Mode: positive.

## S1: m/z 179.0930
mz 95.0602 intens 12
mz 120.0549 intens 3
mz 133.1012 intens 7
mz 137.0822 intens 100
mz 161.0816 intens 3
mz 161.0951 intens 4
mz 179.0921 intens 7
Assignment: C8H11N4O+; most likely C8H10N4O as [M+H]+. No structure assigned. Confidence 0.90. Eluted at 23 s.
Peak assignments: m/z 95.0602 C5H7N2+ loss of C3H4N2O; m/z 137.0822 C6H9N4+ loss of C2H2O; m/z 179.0921 C8H11N4O+ (precursor)

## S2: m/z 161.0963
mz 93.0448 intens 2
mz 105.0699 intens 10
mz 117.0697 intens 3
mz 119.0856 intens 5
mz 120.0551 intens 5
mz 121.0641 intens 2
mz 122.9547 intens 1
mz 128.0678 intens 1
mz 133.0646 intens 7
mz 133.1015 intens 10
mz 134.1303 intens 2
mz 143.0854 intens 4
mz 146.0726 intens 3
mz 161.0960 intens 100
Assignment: Composition C11H13O+; not identified further. May be an in-source fragment. Confidence 1.00. Eluted at 28 s.
Peak assignments: m/z 105.0699 C8H9+ loss of C3H4O; m/z 117.0697 C9H9+ loss of C2H4O; m/z 119.0856 C9H11+ loss of C2H2O; m/z 121.0641 C8H9O+ loss of C3H4; m/z 133.0646 C9H9O+ loss of C2H4; m/z 133.1015 C10H13+ loss of CO; m/z 143.0854 C11H11+ loss of H2O; m/z 146.0726 C10H10O+•; m/z 161.0960 C11H13O+ (precursor)

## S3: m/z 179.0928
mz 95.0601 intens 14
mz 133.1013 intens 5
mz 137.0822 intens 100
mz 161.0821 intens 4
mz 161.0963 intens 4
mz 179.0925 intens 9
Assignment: Composition C8H11N4O+; not identified further. Confidence 1.00. Eluted at 15 s.
Peak assignments: m/z 95.0601 C5H7N2+ loss of C3H4N2O; m/z 137.0822 C6H9N4+ loss of C2H2O; m/z 179.0925 C8H11N4O+ (precursor)

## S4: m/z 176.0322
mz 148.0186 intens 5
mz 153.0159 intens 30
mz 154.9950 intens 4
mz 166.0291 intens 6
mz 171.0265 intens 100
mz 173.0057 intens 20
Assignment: Unassigned. Eluted at 68 s.

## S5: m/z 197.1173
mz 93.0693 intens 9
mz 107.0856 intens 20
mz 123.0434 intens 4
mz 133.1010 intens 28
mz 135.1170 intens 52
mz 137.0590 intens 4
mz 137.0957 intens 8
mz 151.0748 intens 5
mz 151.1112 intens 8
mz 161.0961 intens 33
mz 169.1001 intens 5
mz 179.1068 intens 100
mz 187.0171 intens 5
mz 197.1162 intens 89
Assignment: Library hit: Loliolide; C11H16O3; [M+H]+; CC1(C)CC(O)CC2(C)OC(=O)C=C12. (Organoheterocyclic compounds > Benzofurans). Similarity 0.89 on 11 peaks. Eluted at 112 s.
Peak assignments: m/z 93.0693 C7H9+; m/z 107.0856 C8H11+ loss of C3H6O3; m/z 123.0434 C7H7O2+ loss of C4H10O; m/z 133.1010 C10H13+ loss of CH2O2 + H2O; m/z 135.1170 C10H15+ loss of CH2O3; m/z 137.0590 C8H9O2+ loss of C3H8O; m/z 137.0957 C9H13O+ loss of C2H4O2; m/z 151.0748 C9H11O2+ loss of C2H6O; m/z 151.1112 C10H15O+ loss of CH2O2; m/z 161.0961 C11H13O+ loss of 2 H2O; m/z 179.1068 C11H15O2+ loss of H2O; m/z 197.1162 C11H17O3+ (precursor)

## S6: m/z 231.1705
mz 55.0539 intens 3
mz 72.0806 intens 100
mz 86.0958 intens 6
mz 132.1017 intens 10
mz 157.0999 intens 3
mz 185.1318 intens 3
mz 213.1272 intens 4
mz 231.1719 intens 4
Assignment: C11H23N2O3+; most likely C11H22N2O3 as [M+H]+. No structure assigned. Class: Carboxylic acids and derivatives. Confidence 0.99. Eluted at 121 s.
Structure candidates for C11H22N2O3 [M+H]+, most likely first: Valylleucine, CC(C)CC(NC(=O)C(N)C(C)C)C(=O)O, p=0.08; ValylIsoleucine, CCC(C)C(NC(=O)C(N)C(C)C)C(=O)O, p=0.05; none of these, p=0.87
Peak assignments: m/z 72.0806 C4H10N+; m/z 86.0958 C5H12N+; m/z 132.1017 C6H14NO2+ loss of C5H9NO; m/z 231.1719 C11H23N2O3+ (precursor)

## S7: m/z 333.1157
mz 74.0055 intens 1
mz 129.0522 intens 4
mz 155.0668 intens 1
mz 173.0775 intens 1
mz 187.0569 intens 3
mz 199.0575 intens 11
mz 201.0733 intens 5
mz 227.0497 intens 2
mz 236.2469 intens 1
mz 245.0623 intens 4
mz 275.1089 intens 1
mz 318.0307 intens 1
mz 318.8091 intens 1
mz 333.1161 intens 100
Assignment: C12H22NaO9+; most likely C12H22O9 as [M+Na]+. No structure assigned. Confidence 0.93. Eluted at 149 s.
Structure candidates for C12H22O9 [M+Na]+, most likely first: bis[2-(2-hydroxyethoxy)ethyl] 2-hydroxybutanedioate, O=C(CC(O)C(=O)OCCOCCO)OCCOCCO, p=0.09; O=C(COCC(=O)OCCOCCO)OCCOCCO (in silico), p=0.06; none of these, p=0.85
Peak assignments: m/z 129.0522 C4H10NaO3+; m/z 173.0775 C6H14NaO4+; m/z 187.0569 C6H12NaO5+; m/z 199.0575 C7H12NaO5+; m/z 201.0733 C7H14NaO5+; m/z 245.0623 C8H14NaO7+ loss of C4H8O2; m/z 333.1161 C12H22NaO9+ (precursor)

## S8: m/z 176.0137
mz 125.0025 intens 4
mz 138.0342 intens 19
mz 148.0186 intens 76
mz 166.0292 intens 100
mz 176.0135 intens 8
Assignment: Unassigned. Eluted at 40 s.

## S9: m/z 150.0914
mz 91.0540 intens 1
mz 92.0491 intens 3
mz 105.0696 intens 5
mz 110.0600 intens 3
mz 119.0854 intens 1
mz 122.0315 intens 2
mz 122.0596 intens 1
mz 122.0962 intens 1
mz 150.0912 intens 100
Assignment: Composition C9H12NO+; not identified further. Confidence 1.00. Eluted at 140 s.
Peak assignments: m/z 91.0540 C7H7+ loss of C2H5NO; m/z 92.0491 C6H6N+ loss of C3H6O; m/z 105.0696 C8H9+ loss of CH3NO; m/z 110.0600 C6H8NO+ loss of C3H4; m/z 122.0596 C7H8NO+ loss of C2H4; m/z 122.0962 C8H12N+ loss of CO; m/z 150.0912 C9H12NO+ (precursor)

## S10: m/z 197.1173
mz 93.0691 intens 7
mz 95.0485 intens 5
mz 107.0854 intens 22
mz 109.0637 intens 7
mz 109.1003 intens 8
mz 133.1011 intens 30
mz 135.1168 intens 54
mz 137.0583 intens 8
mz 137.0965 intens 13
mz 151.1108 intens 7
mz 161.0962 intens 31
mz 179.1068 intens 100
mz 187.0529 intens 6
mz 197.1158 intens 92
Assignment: Putatively Loliolide (C11H16O3, [M+H]+): CC1(C)CC(O)CC2(C)OC(=O)C=C12. Belongs to Organoheterocyclic compounds / Benzofurans. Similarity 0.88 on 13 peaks. Eluted at 146 s.
Peak assignments: m/z 93.0691 C7H9+; m/z 95.0485 C6H7O+; m/z 107.0854 C8H11+ loss of C3H6O3; m/z 109.1003 C8H13+ loss of C3H4O3; m/z 133.1011 C10H13+ loss of CH2O2 + H2O; m/z 135.1168 C10H15+ loss of CH2O3; m/z 137.0965 C9H13O+ loss of C2H4O2; m/z 151.1108 C10H15O+ loss of CH2O2; m/z 161.0962 C11H13O+ loss of 2 H2O; m/z 179.1068 C11H15O2+ loss of H2O; m/z 197.1158 C11H17O3+ (precursor)

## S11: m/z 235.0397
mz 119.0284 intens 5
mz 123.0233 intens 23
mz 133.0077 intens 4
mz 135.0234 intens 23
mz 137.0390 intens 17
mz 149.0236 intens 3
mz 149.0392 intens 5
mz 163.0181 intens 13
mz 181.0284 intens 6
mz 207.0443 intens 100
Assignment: Not annotated. Eluted at 71 s.

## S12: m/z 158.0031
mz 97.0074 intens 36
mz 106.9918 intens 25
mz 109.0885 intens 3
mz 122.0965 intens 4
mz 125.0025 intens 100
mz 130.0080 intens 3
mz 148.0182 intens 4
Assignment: No annotation. Eluted at 55 s.

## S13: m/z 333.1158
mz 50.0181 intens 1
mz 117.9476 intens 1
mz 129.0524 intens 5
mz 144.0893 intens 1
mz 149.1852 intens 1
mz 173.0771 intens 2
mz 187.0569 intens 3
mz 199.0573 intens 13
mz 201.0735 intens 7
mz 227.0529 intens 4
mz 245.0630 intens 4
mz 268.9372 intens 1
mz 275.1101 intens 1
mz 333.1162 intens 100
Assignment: C12H22NaO9+; most likely C12H22O9 as [M+Na]+. No structure assigned. Confidence 0.92. Eluted at 151 s.
Structure candidates for C12H22O9 [M+Na]+, most likely first: bis[2-(2-hydroxyethoxy)ethyl] 2-hydroxybutanedioate, O=C(CC(O)C(=O)OCCOCCO)OCCOCCO, p=0.09; O=C(COCC(=O)OCCOCCO)OCCOCCO (in silico), p=0.06; none of these, p=0.85
Peak assignments: m/z 129.0524 C4H10NaO3+; m/z 187.0569 C6H12NaO5+; m/z 199.0573 C7H12NaO5+; m/z 201.0735 C7H14NaO5+; m/z 227.0529 C8H12NaO6+; m/z 245.0630 C8H14NaO7+ loss of C4H8O2; m/z 275.1101 C10H20NaO7+ loss of C2H2O2; m/z 333.1162 C12H22NaO9+ (precursor)

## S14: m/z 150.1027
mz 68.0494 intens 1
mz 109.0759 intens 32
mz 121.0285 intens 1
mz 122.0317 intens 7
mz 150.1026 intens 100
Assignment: Composition C8H12N3+; not identified further. Confidence 0.99. Eluted at 25 s.
Peak assignments: m/z 68.0494 C4H6N+ loss of C4H6N2; m/z 109.0759 C6H9N2+ loss of C2H3N; m/z 150.1026 C8H12N3+ (precursor)

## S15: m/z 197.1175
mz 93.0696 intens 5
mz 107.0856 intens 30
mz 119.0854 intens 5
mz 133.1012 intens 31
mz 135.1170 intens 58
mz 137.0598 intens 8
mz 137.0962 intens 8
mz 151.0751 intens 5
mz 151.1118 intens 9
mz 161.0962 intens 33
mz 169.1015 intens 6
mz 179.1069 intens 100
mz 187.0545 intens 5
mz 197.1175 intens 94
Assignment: Loliolide, C11H16O3, [M+H]+, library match (level 2). SMILES CC1(C)CC(O)CC2(C)OC(=O)C=C12. Class: Organoheterocyclic compounds > Benzofurans. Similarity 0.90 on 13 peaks. Eluted at 58 s.
Peak assignments: m/z 93.0696 C7H9+; m/z 107.0856 C8H11+ loss of C3H6O3; m/z 119.0854 C9H11+ loss of C2H6O3; m/z 133.1012 C10H13+ loss of CH2O2 + H2O; m/z 135.1170 C10H15+ loss of CH2O3; m/z 137.0598 C8H9O2+ loss of C3H8O; m/z 137.0962 C9H13O+ loss of C2H4O2; m/z 151.0751 C9H11O2+ loss of C2H6O; m/z 151.1118 C10H15O+ loss of CH2O2; m/z 161.0962 C11H13O+ loss of 2 H2O; m/z 179.1069 C11H15O2+ loss of H2O; m/z 197.1175 C11H17O3+ (precursor)

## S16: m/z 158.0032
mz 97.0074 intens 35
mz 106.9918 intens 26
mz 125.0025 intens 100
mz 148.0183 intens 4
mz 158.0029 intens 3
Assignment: Not annotated. Eluted at 89 s.

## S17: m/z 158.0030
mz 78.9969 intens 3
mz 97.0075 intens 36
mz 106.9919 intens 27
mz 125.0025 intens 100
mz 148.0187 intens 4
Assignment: No annotation. Eluted at 63 s.

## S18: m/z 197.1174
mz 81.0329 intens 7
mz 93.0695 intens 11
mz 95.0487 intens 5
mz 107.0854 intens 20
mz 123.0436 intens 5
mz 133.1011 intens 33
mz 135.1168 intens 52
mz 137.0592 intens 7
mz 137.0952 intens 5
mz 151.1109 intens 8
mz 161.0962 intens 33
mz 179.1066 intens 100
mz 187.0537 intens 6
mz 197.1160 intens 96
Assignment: Putatively Loliolide (C11H16O3, [M+H]+): CC1(C)CC(O)CC2(C)OC(=O)C=C12. Compound class: Benzofurans. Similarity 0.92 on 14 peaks. Eluted at 119 s.
Peak assignments: m/z 93.0695 C7H9+; m/z 95.0487 C6H7O+; m/z 107.0854 C8H11+ loss of C3H6O3; m/z 123.0436 C7H7O2+ loss of C4H10O; m/z 133.1011 C10H13+ loss of CH2O2 + H2O; m/z 135.1168 C10H15+ loss of CH2O3; m/z 137.0592 C8H9O2+ loss of C3H8O; m/z 137.0952 C9H13O+ loss of C2H4O2; m/z 151.1109 C10H15O+ loss of CH2O2; m/z 161.0962 C11H13O+ loss of 2 H2O; m/z 179.1066 C11H15O2+ loss of H2O; m/z 197.1160 C11H17O3+ (precursor)

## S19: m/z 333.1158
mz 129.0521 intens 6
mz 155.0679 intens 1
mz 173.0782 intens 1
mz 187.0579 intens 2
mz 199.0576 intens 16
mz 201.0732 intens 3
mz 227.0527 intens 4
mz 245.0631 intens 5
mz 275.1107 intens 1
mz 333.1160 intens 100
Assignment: C12H22NaO9+; most likely C12H22O9 as [M+Na]+. No structure assigned. Confidence 0.94. Eluted at 160 s.
Structure candidates for C12H22O9 [M+Na]+, most likely first: bis[2-(2-hydroxyethoxy)ethyl] 2-hydroxybutanedioate, O=C(CC(O)C(=O)OCCOCCO)OCCOCCO, p=0.09; O=C(COCC(=O)OCCOCCO)OCCOCCO (in silico), p=0.06; none of these, p=0.85
Peak assignments: m/z 129.0521 C4H10NaO3+; m/z 155.0679 C6H12NaO3+; m/z 173.0782 C6H14NaO4+; m/z 187.0579 C6H12NaO5+; m/z 199.0576 C7H12NaO5+; m/z 201.0732 C7H14NaO5+; m/z 227.0527 C8H12NaO6+; m/z 245.0631 C8H14NaO7+ loss of C4H8O2; m/z 275.1107 C10H20NaO7+ loss of C2H2O2; m/z 333.1160 C12H22NaO9+ (precursor)

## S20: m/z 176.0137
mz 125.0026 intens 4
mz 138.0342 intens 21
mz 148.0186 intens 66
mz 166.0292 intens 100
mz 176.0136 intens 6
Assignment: Unknown. Eluted at 42 s.

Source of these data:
Source given for the study: environmental samples
MS platform: Q Exactive
Preparation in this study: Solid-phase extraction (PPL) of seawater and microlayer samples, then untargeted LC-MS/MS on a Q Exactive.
Run details: extract: solid-phase extraction (PPL); setting: seaspray mesocosm; material: filter
Title: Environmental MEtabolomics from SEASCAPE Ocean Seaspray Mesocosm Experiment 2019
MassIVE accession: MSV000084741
